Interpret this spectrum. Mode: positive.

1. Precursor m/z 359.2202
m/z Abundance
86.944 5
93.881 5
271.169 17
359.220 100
Composition C20H32NaO4+; not identified further. Estimated probability 0.92. Retention time: 3.5 min.

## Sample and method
Species: Cyanobacteria
Instrument: Q Exactive
Preparation in this study: Crude extract and SPE fractions of cyanobacterium; C18 Kinetex 100 x 2.1 mm 1.6 um column; Q Exactive positive mode data-dependent MS2 with varying top-N; 5 uL injection.
Method: Q Exactive positive, data-dependent top 17
Project: Cyanobacteria 2286 metabolomics on Q Exactive
MassIVE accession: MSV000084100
